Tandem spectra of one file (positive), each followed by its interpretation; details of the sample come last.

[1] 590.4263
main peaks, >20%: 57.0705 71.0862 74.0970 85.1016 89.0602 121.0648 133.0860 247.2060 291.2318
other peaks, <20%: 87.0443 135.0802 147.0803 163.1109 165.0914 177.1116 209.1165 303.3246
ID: Composition C31H60NO9+; not identified further. Class: Phenol ethers. (p = 1.00). It comes off at 10.3 min.
Peak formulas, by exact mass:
  m/z 57.0705 C4H9+
  m/z 71.0862 C5H11+
  m/z 85.1016 C6H13+
  m/z 87.0443 C4H7O2+
  m/z 121.0648 C8H9O+
  m/z 135.0802 C9H11O+
  m/z 147.0803 C10H11O+
  m/z 165.0914 C10H13O2+
  m/z 247.2060 C17H27O+
  m/z 291.2318 C19H31O2+

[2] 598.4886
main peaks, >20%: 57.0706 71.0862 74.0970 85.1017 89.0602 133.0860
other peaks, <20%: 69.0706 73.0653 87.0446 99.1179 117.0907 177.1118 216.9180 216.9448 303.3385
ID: Composition C31H68NO9+; not identified further. Class: Organooxygen compounds. (p = 1.00). It comes off at 11.1 min.
Peak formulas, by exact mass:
  m/z 57.0706 C4H9+
  m/z 69.0706 C5H9+
  m/z 71.0862 C5H11+
  m/z 73.0653 C4H9O+
  m/z 85.1017 C6H13+
  m/z 87.0446 C4H7O2+
  m/z 99.1179 C7H15+
  m/z 117.0907 C6H13O2+

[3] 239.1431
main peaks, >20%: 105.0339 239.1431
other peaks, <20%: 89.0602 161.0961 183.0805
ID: Composition C17H19O+; not identified further. Class: Benzene and substituted derivatives. (p = 1.00). It comes off at 10.4 min.
Peak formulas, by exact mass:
  m/z 105.0339 C7H5O+
  m/z 161.0961 C11H13O+ (loss of C6H6)
  m/z 183.0805 C13H11O+ (loss of C4H8)
  m/z 239.1431 C17H19O+ (precursor)

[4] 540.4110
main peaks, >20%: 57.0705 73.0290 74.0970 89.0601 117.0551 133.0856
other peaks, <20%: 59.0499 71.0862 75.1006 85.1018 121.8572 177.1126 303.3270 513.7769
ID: Composition C27H58NO9+; not identified further. (p = 0.91). It comes off at 10.7 min.
Peak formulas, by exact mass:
  m/z 57.0705 C4H9+
  m/z 59.0499 C3H7O+
  m/z 71.0862 C5H11+
  m/z 73.0290 C3H5O2+
  m/z 85.1018 C6H13+
  m/z 89.0601 C4H9O2+
  m/z 117.0551 C5H9O3+
  m/z 133.0856 C6H13O3+
  m/z 177.1126 C8H17O4+

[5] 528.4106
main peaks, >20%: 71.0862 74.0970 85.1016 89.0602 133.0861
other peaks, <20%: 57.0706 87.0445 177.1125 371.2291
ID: Composition C26H58NO9+; not identified further. Class: Organooxygen compounds. (p = 1.00). It comes off at 9.8 min.
Peak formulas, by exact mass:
  m/z 57.0706 C4H9+
  m/z 71.0862 C5H11+
  m/z 85.1016 C6H13+
  m/z 87.0445 C4H7O2+
  m/z 89.0602 C4H9O2+
  m/z 133.0861 C6H13O3+
  m/z 177.1125 C8H17O4+
  m/z 371.2291 C16H35O9+

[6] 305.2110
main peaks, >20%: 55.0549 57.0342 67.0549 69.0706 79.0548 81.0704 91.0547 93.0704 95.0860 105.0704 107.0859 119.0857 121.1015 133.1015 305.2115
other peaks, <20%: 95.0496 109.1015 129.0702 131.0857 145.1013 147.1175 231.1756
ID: Composition C19H29O3+; not identified further. (p = 1.00). It comes off at 11.0 min.
Peak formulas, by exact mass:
  m/z 55.0549 C4H7+
  m/z 57.0342 C3H5O+
  m/z 67.0549 C5H7+
  m/z 69.0706 C5H9+
  m/z 79.0548 C6H7+
  m/z 81.0704 C6H9+
  m/z 91.0547 C7H7+
  m/z 93.0704 C7H9+
  m/z 95.0496 C6H7O+
  m/z 95.0860 C7H11+
  m/z 105.0704 C8H9+
  m/z 107.0859 C8H11+
  m/z 109.1015 C8H13+
  m/z 119.0857 C9H11+
  m/z 121.1015 C9H13+
  m/z 129.0702 C10H9+
  m/z 131.0857 C10H11+
  m/z 133.1015 C10H13+
  m/z 145.1013 C11H13+
  m/z 147.1175 C11H15+
  m/z 231.1756 C16H23O+ (loss of C3H6O2)
  m/z 305.2115 C19H29O3+ (precursor)

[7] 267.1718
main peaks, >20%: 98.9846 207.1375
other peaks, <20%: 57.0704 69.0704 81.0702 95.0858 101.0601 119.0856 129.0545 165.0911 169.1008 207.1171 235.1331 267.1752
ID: Likely formula C12H27O4P ([M+H]+, ion C12H28O4P+). Class: Organic phosphoric acids and derivatives. (p = 0.95). It comes off at 9.8 min.
Peak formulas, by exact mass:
  m/z 57.0704 C4H9+
  m/z 69.0704 C5H9+
  m/z 81.0702 C6H9+
  m/z 95.0858 C7H11+
  m/z 98.9846 H4O4P+
  m/z 119.0856 C9H11+
  m/z 267.1752 C12H28O4P+ (precursor)
Possible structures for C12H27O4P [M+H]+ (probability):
  Tributyl phosphate, CCCCOP(=O)(OCCCC)OCCCC (30%)
  Triisobutyl phosphate, CC(C)COP(=O)(OCC(C)C)OCC(C)C (4%)
  tritert-butyl phosphate, CC(C)(C)OP(=O)(OC(C)(C)C)OC(C)(C)C (3%)
  not listed (63%)

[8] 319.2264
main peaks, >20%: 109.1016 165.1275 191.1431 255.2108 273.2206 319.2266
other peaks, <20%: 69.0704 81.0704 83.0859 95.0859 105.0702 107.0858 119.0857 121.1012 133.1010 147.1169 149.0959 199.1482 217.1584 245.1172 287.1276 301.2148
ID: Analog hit: 7-hydroxy-1,4a-dimethyl-9-oxo-7-propan-2-yl-2,3,4,4b,5,6,10,10a-octahydrophenanthrene-1-carboxylic acid | CC(C)C1(O)C=C2C(=O)CC3C(C)(C(=O)O)CCCC3(C)C2CC1 | [M+H-H2O]+ | delta +2.0157 | +H2. That gives C20H31O3+. Treat the relationship as a lead only. It comes off at 10.0 min.
Peak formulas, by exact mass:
  m/z 81.0704 C6H9+
  m/z 83.0859 C6H11+
  m/z 95.0859 C7H11+
  m/z 105.0702 C8H9+
  m/z 107.0858 C8H11+
  m/z 109.1016 C8H13+
  m/z 119.0857 C9H11+
  m/z 121.1012 C9H13+
  m/z 133.1010 C10H13+
  m/z 147.1169 C11H15+
  m/z 149.0959 C10H13O+
  m/z 165.1275 C11H17O+
  m/z 191.1431 C13H19O+
  m/z 199.1482 C15H19+
  m/z 217.1584 C15H21O+
  m/z 255.2108 C19H27+ (loss of CH2O2 + H2O)
  m/z 319.2266 C20H31O3+ (precursor)

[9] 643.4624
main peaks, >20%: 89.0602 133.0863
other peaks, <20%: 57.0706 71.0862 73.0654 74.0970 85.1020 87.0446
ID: Composition C32H67O12+; not identified further. Class: Organooxygen compounds. (p = 0.98). It comes off at 9.8 min.
Peak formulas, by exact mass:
  m/z 57.0706 C4H9+
  m/z 71.0862 C5H11+
  m/z 73.0654 C4H9O+
  m/z 85.1020 C6H13+
  m/z 87.0446 C4H7O2+
  m/z 89.0602 C4H9O2+
  m/z 133.0863 C6H13O3+

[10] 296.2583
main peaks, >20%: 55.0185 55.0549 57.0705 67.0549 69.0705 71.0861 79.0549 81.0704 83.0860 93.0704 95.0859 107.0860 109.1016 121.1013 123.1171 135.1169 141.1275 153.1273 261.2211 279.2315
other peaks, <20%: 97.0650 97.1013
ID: Composition C18H34NO2+; not identified further. (p = 0.99). It comes off at 10.2 min.
Peak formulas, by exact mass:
  m/z 55.0185 C3H3O+
  m/z 55.0549 C4H7+
  m/z 57.0705 C4H9+
  m/z 67.0549 C5H7+
  m/z 69.0705 C5H9+
  m/z 71.0861 C5H11+
  m/z 79.0549 C6H7+
  m/z 81.0704 C6H9+
  m/z 83.0860 C6H11+
  m/z 93.0704 C7H9+
  m/z 95.0859 C7H11+
  m/z 97.0650 C6H9O+
  m/z 97.1013 C7H13+
  m/z 107.0860 C8H11+
  m/z 109.1016 C8H13+
  m/z 121.1013 C9H13+
  m/z 123.1171 C9H15+
  m/z 135.1169 C10H15+
  m/z 141.1275 C9H17O+
  m/z 153.1273 C10H17O+
  m/z 261.2211 C18H29O+ (loss of H2O + NH3)

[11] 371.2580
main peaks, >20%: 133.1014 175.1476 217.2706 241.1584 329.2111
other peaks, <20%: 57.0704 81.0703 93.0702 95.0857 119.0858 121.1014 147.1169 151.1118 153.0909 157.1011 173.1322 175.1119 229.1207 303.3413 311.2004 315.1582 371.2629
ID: Composition C24H35O3+; not identified further. (p = 0.95). It comes off at 10.5 min.
Peak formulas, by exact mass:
  m/z 57.0704 C4H9+
  m/z 81.0703 C6H9+
  m/z 93.0702 C7H9+
  m/z 95.0857 C7H11+
  m/z 119.0858 C9H11+
  m/z 121.1014 C9H13+
  m/z 133.1014 C10H13+
  m/z 147.1169 C11H15+
  m/z 151.1118 C10H15O+
  m/z 153.0909 C9H13O2+
  m/z 157.1011 C12H13+
  m/z 173.1322 C13H17+
  m/z 175.1119 C12H15O+
  m/z 175.1476 C13H19+
  m/z 241.1584 C17H21O+
  m/z 311.2004 C21H27O2+ (loss of C3H8O)
  m/z 329.2111 C21H29O3+ (loss of C3H6)
  m/z 371.2629 C24H35O3+ (precursor)

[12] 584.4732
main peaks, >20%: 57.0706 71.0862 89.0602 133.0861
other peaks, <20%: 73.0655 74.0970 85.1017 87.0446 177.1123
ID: Composition C30H66NO9+; not identified further. Class: Organooxygen compounds. (p = 1.00). It comes off at 10.9 min.
Peak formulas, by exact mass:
  m/z 57.0706 C4H9+
  m/z 71.0862 C5H11+
  m/z 73.0655 C4H9O+
  m/z 85.1017 C6H13+
  m/z 87.0446 C4H7O2+
  m/z 89.0602 C4H9O2+
  m/z 133.0861 C6H13O3+
  m/z 177.1123 C8H17O4+

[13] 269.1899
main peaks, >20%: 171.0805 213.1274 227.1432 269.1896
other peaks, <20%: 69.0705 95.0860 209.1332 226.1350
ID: Composition C19H25O+; not identified further. (p = 1.00). It comes off at 10.5 min.
Peak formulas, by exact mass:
  m/z 69.0705 C5H9+
  m/z 95.0860 C7H11+
  m/z 171.0805 C12H11O+ (loss of C7H14)
  m/z 209.1332 C16H17+ (loss of C3H8O)
  m/z 213.1274 C15H17O+ (loss of C4H8)
  m/z 227.1432 C16H19O+ (loss of C3H6)
  m/z 269.1896 C19H25O+ (precursor)

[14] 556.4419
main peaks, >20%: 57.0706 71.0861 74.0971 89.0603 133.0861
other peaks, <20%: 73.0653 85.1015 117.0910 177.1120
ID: Composition C28H62NO9+; not identified further. Class: Organooxygen compounds. (p = 1.00). It comes off at 9.9 min.
Peak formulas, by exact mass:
  m/z 57.0706 C4H9+
  m/z 71.0861 C5H11+
  m/z 73.0653 C4H9O+
  m/z 85.1015 C6H13+
  m/z 89.0603 C4H9O2+
  m/z 117.0910 C6H13O2+
  m/z 133.0861 C6H13O3+
  m/z 177.1120 C8H17O4+

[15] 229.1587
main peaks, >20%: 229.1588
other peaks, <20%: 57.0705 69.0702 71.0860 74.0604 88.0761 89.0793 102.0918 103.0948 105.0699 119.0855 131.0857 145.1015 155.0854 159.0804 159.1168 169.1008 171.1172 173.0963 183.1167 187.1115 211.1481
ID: Composition C16H21O+; not identified further. (p = 1.00). It comes off at 10.3 min.
Peak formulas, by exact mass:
  m/z 57.0705 C4H9+
  m/z 69.0702 C5H9+
  m/z 71.0860 C5H11+
  m/z 105.0699 C8H9+
  m/z 119.0855 C9H11+
  m/z 131.0857 C10H11+ (loss of C6H10O)
  m/z 145.1015 C11H13+ (loss of C5H8O)
  m/z 155.0854 C12H11+ (loss of C4H10O)
  m/z 159.0804 C11H11O+ (loss of C5H10)
  m/z 159.1168 C12H15+ (loss of C4H6O)
  m/z 169.1008 C13H13+ (loss of C3H8O)
  m/z 171.1172 C13H15+ (loss of C3H6O)
  m/z 173.0963 C12H13O+ (loss of C4H8)
  m/z 183.1167 C14H15+ (loss of C2H6O)
  m/z 187.1115 C13H15O+ (loss of C3H6)
  m/z 211.1481 C16H19+ (loss of H2O)
  m/z 229.1588 C16H21O+ (precursor)

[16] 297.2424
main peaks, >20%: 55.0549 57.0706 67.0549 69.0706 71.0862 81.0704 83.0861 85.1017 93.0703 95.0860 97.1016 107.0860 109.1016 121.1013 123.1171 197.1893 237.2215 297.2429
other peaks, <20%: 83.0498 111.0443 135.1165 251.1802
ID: Composition C18H33O3+; not identified further. (p = 1.00). It comes off at 10.2 min.
Peak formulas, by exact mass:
  m/z 55.0549 C4H7+
  m/z 57.0706 C4H9+
  m/z 67.0549 C5H7+
  m/z 69.0706 C5H9+
  m/z 71.0862 C5H11+
  m/z 81.0704 C6H9+
  m/z 83.0498 C5H7O+
  m/z 83.0861 C6H11+
  m/z 85.1017 C6H13+
  m/z 93.0703 C7H9+
  m/z 95.0860 C7H11+
  m/z 97.1016 C7H13+
  m/z 107.0860 C8H11+
  m/z 109.1016 C8H13+
  m/z 111.0443 C6H7O2+
  m/z 121.1013 C9H13+
  m/z 123.1171 C9H15+
  m/z 135.1165 C10H15+
  m/z 237.2215 C16H29O+ (loss of C2H4O2)
  m/z 297.2429 C18H33O3+ (precursor)

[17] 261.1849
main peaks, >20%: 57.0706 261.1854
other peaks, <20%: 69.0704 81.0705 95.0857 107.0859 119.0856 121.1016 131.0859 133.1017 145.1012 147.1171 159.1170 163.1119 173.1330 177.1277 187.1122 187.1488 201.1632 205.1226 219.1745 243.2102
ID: Composition C17H25O2+; not identified further. (p = 0.99). It comes off at 10.4 min.
Peak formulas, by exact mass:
  m/z 57.0706 C4H9+
  m/z 69.0704 C5H9+
  m/z 81.0705 C6H9+
  m/z 95.0857 C7H11+
  m/z 107.0859 C8H11+
  m/z 119.0856 C9H11+
  m/z 121.1016 C9H13+
  m/z 131.0859 C10H11+
  m/z 133.1017 C10H13+
  m/z 145.1012 C11H13+
  m/z 147.1171 C11H15+
  m/z 159.1170 C12H15+
  m/z 163.1119 C11H15O+ (loss of C6H10O)
  m/z 173.1330 C13H17+ (loss of C4H8O2)
  m/z 177.1277 C12H17O+ (loss of C5H8O)
  m/z 187.1122 C13H15O+ (loss of C4H10O)
  m/z 187.1488 C14H19+ (loss of C3H6O2)
  m/z 205.1226 C13H17O2+ (loss of C4H8)
  m/z 219.1745 C15H23O+ (loss of C2H2O)
  m/z 261.1854 C17H25O2+ (precursor)

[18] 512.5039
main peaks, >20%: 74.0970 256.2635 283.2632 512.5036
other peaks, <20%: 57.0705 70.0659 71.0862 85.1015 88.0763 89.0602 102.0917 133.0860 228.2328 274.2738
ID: Composition C32H66NO3+; not identified further. (p = 0.99). It comes off at 10.7 min.
Peak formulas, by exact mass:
  m/z 57.0705 C4H9+
  m/z 70.0659 C4H8N+
  m/z 71.0862 C5H11+
  m/z 74.0970 C4H12N+
  m/z 85.1015 C6H13+
  m/z 88.0763 C4H10NO+
  m/z 102.0917 C5H12NO+
  m/z 228.2328 C14H30NO+
  m/z 256.2635 C16H34NO+
  m/z 274.2738 C16H36NO2+
  m/z 283.2632 C18H35O2+
  m/z 512.5036 C32H66NO3+ (precursor)

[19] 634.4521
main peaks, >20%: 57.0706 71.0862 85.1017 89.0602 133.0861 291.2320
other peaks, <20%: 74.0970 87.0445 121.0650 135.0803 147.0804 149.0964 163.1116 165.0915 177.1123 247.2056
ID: Composition C33H64NO10+; not identified further. (p = 1.00). It comes off at 10.2 min.
Peak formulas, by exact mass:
  m/z 57.0706 C4H9+
  m/z 71.0862 C5H11+
  m/z 85.1017 C6H13+
  m/z 87.0445 C4H7O2+
  m/z 89.0602 C4H9O2+
  m/z 121.0650 C8H9O+
  m/z 133.0861 C6H13O3+
  m/z 135.0803 C9H11O+
  m/z 147.0804 C10H11O+
  m/z 149.0964 C10H13O+
  m/z 163.1116 C11H15O+
  m/z 165.0915 C10H13O2+
  m/z 177.1123 C8H17O4+
  m/z 247.2056 C17H27O+
  m/z 291.2320 C19H31O2+

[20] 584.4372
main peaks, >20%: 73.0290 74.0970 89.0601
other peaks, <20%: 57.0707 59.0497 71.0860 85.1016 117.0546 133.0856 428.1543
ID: Composition C29H62NO10+; not identified further. (p = 0.97). It comes off at 10.7 min.
Peak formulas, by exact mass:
  m/z 57.0707 C4H9+
  m/z 59.0497 C3H7O+
  m/z 71.0860 C5H11+
  m/z 73.0290 C3H5O2+
  m/z 85.1016 C6H13+
  m/z 89.0601 C4H9O2+
  m/z 117.0546 C5H9O3+
  m/z 133.0856 C6H13O3+

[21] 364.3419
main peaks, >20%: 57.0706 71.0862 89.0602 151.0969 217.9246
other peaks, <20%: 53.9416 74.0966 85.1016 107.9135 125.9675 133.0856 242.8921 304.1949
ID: Composition C20H46NO4+; not identified further. This ion alone may not settle the call. (p = 0.96). It comes off at 11.0 min.
Peak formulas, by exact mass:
  m/z 57.0706 C4H9+
  m/z 71.0862 C5H11+
  m/z 85.1016 C6H13+
  m/z 151.0969 C6H15O4+

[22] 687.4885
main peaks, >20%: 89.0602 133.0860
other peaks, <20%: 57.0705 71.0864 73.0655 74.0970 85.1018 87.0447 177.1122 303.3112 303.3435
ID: Likely formula C34H70O13 ([M+H]+, ion C34H71O13+). Class: Organooxygen compounds. (p = 0.93). It comes off at 9.8 min.
Peak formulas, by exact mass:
  m/z 57.0705 C4H9+
  m/z 71.0864 C5H11+
  m/z 73.0655 C4H9O+
  m/z 85.1018 C6H13+
  m/z 87.0447 C4H7O2+
  m/z 89.0602 C4H9O2+
  m/z 133.0860 C6H13O3+
  m/z 177.1122 C8H17O4+
Possible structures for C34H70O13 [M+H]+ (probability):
  CCCCCCCCCCOCCOCCOCCOCCOCCOCCOCCOCCOCCOCCOCCOCCO (48%)
  not listed (52%)

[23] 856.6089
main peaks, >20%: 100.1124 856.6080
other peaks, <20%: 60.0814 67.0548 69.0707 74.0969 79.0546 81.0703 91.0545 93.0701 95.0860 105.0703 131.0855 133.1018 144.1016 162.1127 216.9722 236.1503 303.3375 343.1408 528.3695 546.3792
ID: Fragments are those of a DGTS or DGTA betaine lipid. Mass fits DGTS 44:12, C54H81NO7, as [M+H]+. It comes off at 10.7 min.
Peak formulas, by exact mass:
  m/z 67.0548 C5H7+
  m/z 69.0707 C5H9+
  m/z 74.0969 C4H12N+
  m/z 79.0546 C6H7+
  m/z 81.0703 C6H9+
  m/z 91.0545 C7H7+
  m/z 93.0701 C7H9+
  m/z 95.0860 C7H11+
  m/z 100.1124 C6H14N+
  m/z 105.0703 C8H9+
  m/z 131.0855 C10H11+
  m/z 133.1018 C10H13+
  m/z 144.1016 C7H14NO2+
  m/z 162.1127 C7H16NO3+
  m/z 236.1503 C10H22NO5+
  m/z 528.3695 C32H50NO5+
  m/z 546.3792 C32H52NO6+
  m/z 856.6080 C54H82NO7+ (precursor)

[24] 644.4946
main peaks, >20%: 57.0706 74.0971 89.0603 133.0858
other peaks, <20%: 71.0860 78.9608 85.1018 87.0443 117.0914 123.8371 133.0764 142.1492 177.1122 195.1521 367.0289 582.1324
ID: Composition C32H70NO11+; not identified further. Class: Organooxygen compounds. (p = 0.99). It comes off at 10.4 min.
Peak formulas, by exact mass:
  m/z 57.0706 C4H9+
  m/z 71.0860 C5H11+
  m/z 85.1018 C6H13+
  m/z 87.0443 C4H7O2+
  m/z 89.0603 C4H9O2+
  m/z 117.0914 C6H13O2+
  m/z 133.0858 C6H13O3+
  m/z 177.1122 C8H17O4+

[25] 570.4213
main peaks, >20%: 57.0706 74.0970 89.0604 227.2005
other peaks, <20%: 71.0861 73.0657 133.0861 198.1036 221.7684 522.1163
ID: Composition C28H60NO10+; not identified further. Class: Fatty Acyls. (p = 0.99). It comes off at 10.2 min.
Peak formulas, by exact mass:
  m/z 57.0706 C4H9+
  m/z 71.0861 C5H11+
  m/z 73.0657 C4H9O+
  m/z 89.0604 C4H9O2+
  m/z 133.0861 C6H13O3+
  m/z 227.2005 C14H27O2+

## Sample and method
Source given for the study: environmental samples
Acquired on: Q Exactive HF
Preparation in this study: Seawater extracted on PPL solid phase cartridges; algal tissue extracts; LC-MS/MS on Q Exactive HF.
This injection: setting: kelp forest site 2; water position: Benthos; extract: PPL solid phase extraction; material: seawater dissolved organic matter
Study: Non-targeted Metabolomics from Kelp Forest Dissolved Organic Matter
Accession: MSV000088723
